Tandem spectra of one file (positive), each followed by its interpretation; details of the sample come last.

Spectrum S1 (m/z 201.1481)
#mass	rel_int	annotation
69.070	51	C5H9+
81.070	75	C6H9+
95.085	110	C7H11+
107.085	70	C8H11+ (loss of C3H10O3)
109.101	301	C8H13+ (loss of C3H8O3)
113.059	1000	C6H9O2+ (loss of C5H12O)
137.132	188	C10H17+ (loss of CH2O2 + H2O)
147.116	54	C11H15+ (loss of 3 H2O)
165.127	210	C11H17O+ (loss of 2 H2O)
183.137	113	C11H19O2+ (loss of H2O)
What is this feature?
Likely formula C11H20O3 ([M+H]+, ion C11H21O3+). Eluted at 242 s.

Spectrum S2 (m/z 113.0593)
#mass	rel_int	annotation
67.054	46	C5H7+ (loss of CH2O2)
68.049	41
69.033	617	C4H5O+ (loss of C2H4O)
69.070	39	C5H9+ (loss of CO2)
70.029	69
70.065	48
79.054	41
96.008	34
96.081	99
113.059	1000	C6H9O2+ precursor
Annotation?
The ion is C6H9O2+. Eluted at 243 s.
Ranked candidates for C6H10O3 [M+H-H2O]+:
- (Hydroxyethyl)methacrylate, C=C(C)C(=O)OCCO (0.39)
- something else (0.61)

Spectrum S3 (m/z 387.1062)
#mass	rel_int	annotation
103.054	221	C8H7+
123.044	228	C7H7O2+
149.059	235	C9H9O2+
150.067	270	C9H10O2+•
193.049	1000	C10H9O4+
201.054	265	C12H9O3+
219.065	238	C12H11O4+
325.106	193	C19H17O5+ (loss of CH2O3)
326.077	456	C18H14O6+•
351.085	787	C20H15O6+ (loss of 2 H2O)
What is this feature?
Likely formula C20H18O8 ([M+H]+, ion C20H19O8+). Eluted at 245 s.
Ranked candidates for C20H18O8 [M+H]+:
- DCA-CC, COc1cc(C2Oc3c(OC)cc(C=CC(=O)O)cc3C2C(=O)O)ccc1O (0.09)
- COc1cc(C=CC(=O)O)ccc1Oc1cc(C=CC(=O)O)cc(OC)c1O (0.04)
- something else (0.87)

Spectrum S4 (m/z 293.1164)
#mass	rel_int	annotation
183.044	47	C12H7O2+
205.101	28
215.085	134	C17H11+ (loss of C2H6O3)
233.096	65	C17H13O+ (loss of C2H4O2)
243.080	236	C18H11O+ (loss of CH6O2)
244.083	25
257.080	33
261.090	1000	C18H13O2+ (loss of CH4O)
262.094	103
293.117	38	C19H17O3+ precursor
Identity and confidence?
The ion is C19H17O3+. Class: Benzene and substituted derivatives. Eluted at 245 s.

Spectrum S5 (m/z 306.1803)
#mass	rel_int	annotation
68.049	40
70.065	748	C4H8N+
71.068	17
72.081	83	C4H10N+
114.091	155	C6H12NO+
142.086	39
165.102	1000	C9H13N2O+
166.105	49
Best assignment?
Tentative composition C16H24N3O3+. Eluted at 246 s.

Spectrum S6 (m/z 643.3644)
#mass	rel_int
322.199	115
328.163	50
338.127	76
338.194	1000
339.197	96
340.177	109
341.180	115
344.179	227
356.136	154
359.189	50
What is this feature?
No confident match or formula. Eluted at 246 s.

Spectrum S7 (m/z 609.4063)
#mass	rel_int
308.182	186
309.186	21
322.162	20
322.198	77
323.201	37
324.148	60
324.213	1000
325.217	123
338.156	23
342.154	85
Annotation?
Not annotated. Eluted at 247 s.

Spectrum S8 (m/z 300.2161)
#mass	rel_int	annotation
69.070	120	C5H9+
73.065	145	C4H9O+
86.060	204	C4H8NO+
95.085	277	C7H11+
104.070	190	C4H10NO2+
109.101	193	C8H13+
151.148	1000	C11H19+
169.158	130	C11H21O+
215.164	160	C12H23O3+ (loss of C4H7NO)
300.216	210	C16H30NO4+ precursor
Best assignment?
The ion is C16H30NO4+. Eluted at 247 s.

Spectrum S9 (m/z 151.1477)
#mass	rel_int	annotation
57.070	87	C4H9+ (loss of C7H10)
67.054	132	C5H7+ (loss of C6H12)
69.070	57	C5H9+ (loss of C6H10)
71.085	62	C5H11+ (loss of C6H8)
81.070	237	C6H9+ (loss of C5H10)
95.085	1000	C7H11+ (loss of C4H8)
109.101	783	C8H13+ (loss of C3H6)
110.060	127
123.116	54
151.148	370	C11H19+ precursor
What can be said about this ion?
The ion is C11H19+. Eluted at 247 s.

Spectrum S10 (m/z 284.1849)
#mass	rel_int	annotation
86.060	302	C4H8NO+
104.070	205	C4H10NO2+
107.085	180	C8H11+
109.101	368	C8H13+
121.101	257
149.132	1000	C11H17+
167.143	288	C11H19O+
177.127	228	C12H17O+
195.138	146	C12H19O2+ (loss of C3H7NO2)
284.185	157	C15H26NO4+ precursor
Which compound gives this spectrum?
The ion is C15H26NO4+. Eluted at 248 s.

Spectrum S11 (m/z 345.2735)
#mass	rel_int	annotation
73.065	107	C4H9O+
86.060	238	C4H8NO+
95.085	202	C7H11+
104.070	191	C4H10NO2+
109.101	133	C8H13+
151.148	1000	C11H19+
169.158	157	C11H21O+
215.164	262	C12H23O3+
300.216	796	C16H30NO4+ (loss of C2H7N)
301.219	74
What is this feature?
Likely formula C18H33NO4 ([M+NH4]+, ion C18H37N2O4+). Eluted at 248 s.

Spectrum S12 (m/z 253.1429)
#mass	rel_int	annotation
109.101	203	C8H13+
123.080	174	C8H11O+
137.096	183	C9H13O+
151.111	572	C10H15O+
155.070	183	C8H11O3+ (loss of C6H10O)
179.106	649	C11H15O2+ (loss of C3H6O2)
195.101	423	C11H15O3+ (loss of C3H6O)
197.117	1000	C11H17O3+ (loss of C3H4O)
235.132	385	C14H19O3+ (loss of H2O)
253.142	782	C14H21O4+ precursor
Best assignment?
Likely formula C14H20O4 ([M+H]+, ion C14H21O4+). Eluted at 249 s.

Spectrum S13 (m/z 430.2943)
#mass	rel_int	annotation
95.049	136
113.059	236
167.070	292
170.117	281	C9H16NO2+
182.117	235	C10H16NO2+
214.107	1000	C10H16NO4+
235.096	195
269.190	145
394.275	146
412.284	629	C26H38NO3+ (loss of H2O)
What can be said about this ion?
C26H39NO4, [M+H]+: CCC(C)c1c(O)c(C(=O)C2C3C(C)CC(C)CC3C=CC2C2(C)OC2C)c(O)n1C or an isomer (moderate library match). Eluted at 249 s.

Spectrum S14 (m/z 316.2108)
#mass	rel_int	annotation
83.085	40
86.060	1000	C4H8NO+
95.085	30
97.065	42	C6H9O+
104.070	48	C4H10NO2+
111.080	32
149.132	158	C11H17+
167.143	230	C11H19O+
185.153	129	C11H21O2+
316.211	35	C16H30NO5+ precursor
What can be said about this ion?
Likely formula C16H29NO5 ([M+H]+, ion C16H30NO5+). Class: Carboxylic acids and derivatives. Eluted at 250 s.
Ranked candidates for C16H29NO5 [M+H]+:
- O=C(O)CCCCCCCCCCC(=O)NCCCC(=O)O (in silico) (0.11)
- something else (0.89)

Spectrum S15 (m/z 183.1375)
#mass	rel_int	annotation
72.081	267
81.070	354	C6H9+
95.085	514	C7H11+ (loss of C4H8O2)
109.101	366	C8H13+ (loss of C3H6O2)
113.059	367	C6H9O2+ (loss of C5H10)
125.059	266	C7H9O2+ (loss of C4H10)
125.096	601	C8H13O+ (loss of C3H6O)
137.132	1000	C10H17+ (loss of CH2O2)
139.075	342	C8H11O2+ (loss of C3H8)
165.127	571	C11H17O+ (loss of H2O)
What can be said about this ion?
Likely formula C11H18O2 ([M+H]+, ion C11H19O2+). Eluted at 250 s.

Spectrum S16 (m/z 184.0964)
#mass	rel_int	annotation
69.070	345	C5H9+
81.070	266	C6H9+
83.085	221	C6H11+
95.085	156	C7H11+ (loss of C2H3NO3)
123.116	286
124.075	514
125.059	202	C7H9O2+ (loss of C2H5NO)
139.075	248	C8H11O2+ (loss of CH3NO)
166.086	135	C9H12NO2+ (loss of H2O)
184.096	1000	C9H14NO3+ precursor
Identity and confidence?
The ion is C9H14NO3+. Eluted at 253 s.

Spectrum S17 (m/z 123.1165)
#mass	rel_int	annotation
57.070	71	C4H9+ (loss of C5H6)
67.054	153	C5H7+ (loss of C4H8)
79.054	58	C6H7+ (loss of C3H8)
80.049	150
81.070	1000	C6H9+ (loss of C3H6)
82.073	37
95.049	101
95.085	200	C7H11+ (loss of C2H4)
96.044	111
123.117	834
Best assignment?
The ion is C9H15+. Eluted at 253 s.

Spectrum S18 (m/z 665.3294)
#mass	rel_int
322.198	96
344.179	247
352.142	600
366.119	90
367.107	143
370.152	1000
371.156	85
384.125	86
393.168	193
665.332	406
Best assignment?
No annotation. Eluted at 255 s.

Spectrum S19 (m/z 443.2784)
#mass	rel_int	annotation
85.065	187	C5H9O+
143.085	224	C11H11+
185.132	215	C14H17+
223.147	219	C17H19+
265.158	185	C19H21O+
283.168	1000	C19H23O2+
285.184	758	C19H25O2+
407.256	193	C27H35O3+ (loss of 2 H2O)
425.266	399	C27H37O4+ (loss of H2O)
443.279	349	C27H39O5+ precursor
Best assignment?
The ion is C27H39O5+. Eluted at 256 s.

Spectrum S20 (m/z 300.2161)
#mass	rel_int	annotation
69.070	335	C5H9+
85.065	770	C5H9O+
86.060	520	C4H8NO+
95.085	708	C7H11+
109.101	412	C8H13+
123.116	310
151.148	1000	C11H19+
179.143	507	C12H19O+
282.206	503	C16H28NO3+ (loss of H2O)
300.216	499	C16H30NO4+ precursor
What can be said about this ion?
The ion is C16H30NO4+. Eluted at 258 s.

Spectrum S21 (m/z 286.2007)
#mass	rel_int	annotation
86.060	573	C4H8NO+
95.085	464	C7H11+
104.070	302	C4H10NO2+
109.101	750	C8H13+
127.111	881	C8H15O+
137.132	777	C10H17+
151.148	508	C11H19+
165.127	355	C11H17O+
268.190	1000	C15H26NO3+ (loss of H2O)
286.201	591	C15H28NO4+ precursor
Annotation?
The ion is C15H28NO4+. Eluted at 259 s.

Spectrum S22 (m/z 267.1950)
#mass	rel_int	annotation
69.070	327	C5H9+
95.085	659	C7H11+
109.101	865	C8H13+
121.101	512
123.116	302
137.132	483	C10H17+
151.148	1000	C11H19+
165.163	292	C12H21+
175.148	426	C13H19+ (loss of C3H8O3)
249.184	478	C16H25O2+ (loss of H2O)
Identity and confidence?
The ion is C16H27O3+. Eluted at 259 s.

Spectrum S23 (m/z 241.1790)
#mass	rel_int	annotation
109.101	328	C8H13+
111.080	675	C7H11O+
113.059	305	C6H9O2+
121.101	328
135.116	337	C10H15+
149.132	263	C11H17+ (loss of C3H8O3)
177.163	417	C13H21+ (loss of CH2O2 + H2O)
187.148	324	C14H19+ (loss of 3 H2O)
205.158	766	C14H21O+ (loss of 2 H2O)
223.169	1000	C14H23O2+ (loss of H2O)
Best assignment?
Likely formula C14H24O3 ([M+H]+, ion C14H25O3+). Eluted at 260 s.

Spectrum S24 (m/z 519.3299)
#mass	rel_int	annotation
69.070	93	C5H9+
107.085	448	C8H11+
119.085	144	C9H11+
137.096	1000	C9H13O+
333.220	129
453.298	105	C29H41O4+ (loss of CH6O3)
465.299	97	C30H41O4+ (loss of 3 H2O)
483.309	762	C30H43O5+ (loss of 2 H2O)
484.313	157
501.321	231	C30H45O6+ (loss of H2O)
What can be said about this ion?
The ion is C30H47O7+. Eluted at 261 s.

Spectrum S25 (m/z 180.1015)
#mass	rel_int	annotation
56.965	105
95.085	91	C7H11+ (loss of C3H3NO2)
107.085	72	C8H11+ (loss of C2H3NO2)
109.101	68	C8H13+ (loss of C2HNO2)
120.044	154	C7H6NO+ (loss of C3H8O)
121.064	83	C8H9O+ (loss of C2H5NO)
121.101	90
152.107	1000	C9H14NO+ (loss of CO)
163.038	65
180.101	984	C10H14NO2+ precursor
Annotation?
Likely formula C10H13NO2 ([M+H]+, ion C10H14NO2+). Eluted at 262 s.
Ranked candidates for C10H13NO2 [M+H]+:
- fusaric acid, CCCCc1ccc(C(=O)O)nc1 (0.48)
- something else (0.52)

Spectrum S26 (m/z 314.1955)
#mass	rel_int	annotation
69.070	741	C5H9+
99.044	299	C5H7O2+
120.080	1000	C8H10N+
123.116	317
147.116	359	C11H15+
165.127	520	C11H17O+
183.137	428	C11H19O2+
193.122	243	C12H17O2+
229.143	377	C12H21O4+ (loss of C4H7NO)
314.195	293	C16H28NO5+ precursor
Which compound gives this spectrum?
Tentative composition C16H28NO5+. Eluted at 263 s.

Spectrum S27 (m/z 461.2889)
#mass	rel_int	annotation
237.163	175	C18H21+
253.158	169	C18H21O+
265.158	207
273.184	311	C18H25O2+
283.168	1000	C19H23O2+
285.184	248	C19H25O2+
301.179	907	C19H25O3+
385.236	209	C24H33O4+ (loss of C3H8O2)
443.277	680	C27H39O5+ (loss of H2O)
461.286	210	C27H41O6+ precursor
Which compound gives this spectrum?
The ion is C27H41O6+. Eluted at 264 s.

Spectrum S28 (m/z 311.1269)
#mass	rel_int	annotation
91.054	420	C7H7+
105.033	329	C7H5O+
154.049	449
205.101	634	C16H13+
215.085	298	C17H11+ (loss of C2H8O4)
233.095	660	C17H13O+ (loss of C2H6O3)
261.090	275	C18H13O2+ (loss of CH6O2)
279.101	255	C18H15O3+ (loss of CH4O)
292.190	542
293.116	1000	C19H17O3+ (loss of H2O)
Best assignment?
The ion is C19H19O4+. Eluted at 264 s.

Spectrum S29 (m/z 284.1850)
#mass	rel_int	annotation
69.070	281	C5H9+
87.080	757	C5H11O+
107.085	482	C8H11+
109.065	571	C7H9O+
109.101	349	C8H13+
111.044	359	C6H7O2+
121.101	435
149.132	539	C11H17+
167.143	254	C11H19O+
195.137	1000	C12H19O2+ (loss of C3H7NO2)
Which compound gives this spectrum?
The ion is C15H26NO4+. Eluted at 265 s.

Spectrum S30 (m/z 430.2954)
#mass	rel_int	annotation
69.070	218	C5H9+
81.070	158	C6H9+
170.117	302	C9H16NO2+
182.117	230	C10H16NO2+
214.107	1000	C10H16NO4+
285.184	319	C19H25O2+
389.192	212
394.273	154	C26H36NO2+ (loss of 2 H2O)
412.284	688	C26H38NO3+ (loss of H2O)
430.291	262	C26H40NO4+ precursor
What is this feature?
C26H39NO4, [M+H]+: CCC(C)c1c(O)c(C(=O)C2C3C(C)CC(C)CC3C=CC2C2(C)OC2C)c(O)n1C or an isomer (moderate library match). Eluted at 265 s.

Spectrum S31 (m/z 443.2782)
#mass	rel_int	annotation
67.054	135	C5H7+
85.065	544	C5H9O+
113.059	344	C6H9O2+
191.106	127	C12H15O2+
223.147	251	C17H19+
265.158	309	C19H21O+
283.168	1000	C19H23O2+
285.184	122	C19H25O2+
425.267	205	C27H37O4+ (loss of H2O)
443.277	198	C27H39O5+ precursor
Annotation?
The ion is C27H39O5+. Class: Steroids and steroid derivatives. Eluted at 266 s.

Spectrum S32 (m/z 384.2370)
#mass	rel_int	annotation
125.059	146	C7H9O2+
187.111	159	C13H15O+
253.158	130	C18H21O+
271.169	171	C18H23O2+
285.184	123	C19H25O2+ (loss of CH9NO4)
295.169	151	C20H23O2+ (loss of H11NO4)
313.179	420	C20H25O3+ (loss of H9NO3)
331.189	1000	C20H27O4+ (loss of 2 H2O + NH3)
332.193	133
349.199	96	C20H29O5+ (loss of H2O + NH3)
What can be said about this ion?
Likely formula C20H30O6 ([M+NH4]+, ion C20H34NO6+). Eluted at 266 s.

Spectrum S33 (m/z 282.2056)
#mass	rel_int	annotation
69.070	260	C5H9+
86.060	499	C4H8NO+
95.085	463	C7H11+
104.070	231	C4H10NO2+
109.101	445	C8H13+
121.101	263
130.050	262	C5H8NO3+
151.148	611	C11H19+
179.143	410	C12H19O+
282.205	1000	C16H28NO3+ precursor
Which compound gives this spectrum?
The ion is C16H28NO3+. Eluted at 267 s.

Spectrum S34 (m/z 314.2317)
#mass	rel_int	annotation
69.070	252	C5H9+
81.070	248	C6H9+
86.060	461	C4H8NO+
95.085	683	C7H11+
104.070	335	C4H10NO2+
109.101	777	C8H13+
123.117	623
165.163	1000	C12H21+
296.221	314	C17H30NO3+ (loss of H2O)
314.231	473	C17H32NO4+ precursor
Identity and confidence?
The ion is C17H32NO4+. Eluted at 268 s.

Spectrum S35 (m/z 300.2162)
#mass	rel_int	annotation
81.070	387	C6H9+
86.060	172
95.085	573	C7H11+
109.101	263	C8H13+
113.059	208	C6H9O2+
125.096	309	C8H13O+
137.132	1000	C10H17+
151.148	229	C11H19+
165.127	398	C11H17O+
300.216	588	C16H30NO4+ precursor
What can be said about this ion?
The ion is C16H30NO4+. Eluted at 268 s.

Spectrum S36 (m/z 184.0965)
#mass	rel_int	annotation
69.070	125	C5H9+
81.070	187	C6H9+
83.085	189	C6H11+
95.085	167	C7H11+ (loss of C2H3NO3)
109.101	142	C8H13+ (loss of CHNO3)
125.059	345	C7H9O2+ (loss of C2H5NO)
137.132	158
139.075	443	C8H11O2+ (loss of CH3NO)
167.070	254	C9H11O3+ (loss of NH3)
184.096	1000	C9H14NO3+ precursor
Identity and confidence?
The ion is C9H14NO3+. Eluted at 268 s.

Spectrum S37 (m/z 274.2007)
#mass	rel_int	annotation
69.070	423	C5H9+
83.085	481	C6H11+
90.055	864	C3H8NO2+
95.085	168	C7H11+
111.080	493	C7H11O+
126.091	379
167.143	288	C11H19O+
238.179	221
256.190	1000	C14H26NO3+ (loss of H2O)
274.201	174	C14H28NO4+ precursor
Which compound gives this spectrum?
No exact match. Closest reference: 3-hydroxyundecanoyl glycine, CCCCCCCCC(O)CC(=O)NCC(=O)O ([M+H]+ 260.1856), shifted by +14.0157 (+CH2). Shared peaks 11, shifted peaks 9. So [M+H]+ of C14H27NO4. Treat the relationship as a lead only. Eluted at 273 s.

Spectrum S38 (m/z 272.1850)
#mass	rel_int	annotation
62.060	473	C2H8NO+
81.070	426	C6H9+
90.055	1000	C3H8NO2+
95.085	502	C7H11+
109.065	254	C7H9O+
137.132	904	C10H17+
165.127	438	C11H17O+
236.164	573	C14H22NO2+ (loss of 2 H2O)
254.174	837	C14H24NO3+ (loss of H2O)
272.185	409	C14H26NO4+ precursor
What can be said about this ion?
The ion is C14H26NO4+. Eluted at 273 s.

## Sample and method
Organism: Alternaria
MS platform: Q Exactive
Study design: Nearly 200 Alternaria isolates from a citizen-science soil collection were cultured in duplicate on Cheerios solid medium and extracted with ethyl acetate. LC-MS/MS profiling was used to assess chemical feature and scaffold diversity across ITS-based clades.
Run details: extract: ethyl acetate; method: C18 reverse phase, positive ESI, Q Exactive; material: fungal culture extract; time: 3 weeks
Title: Chemical and Genetic Fungal Diversity
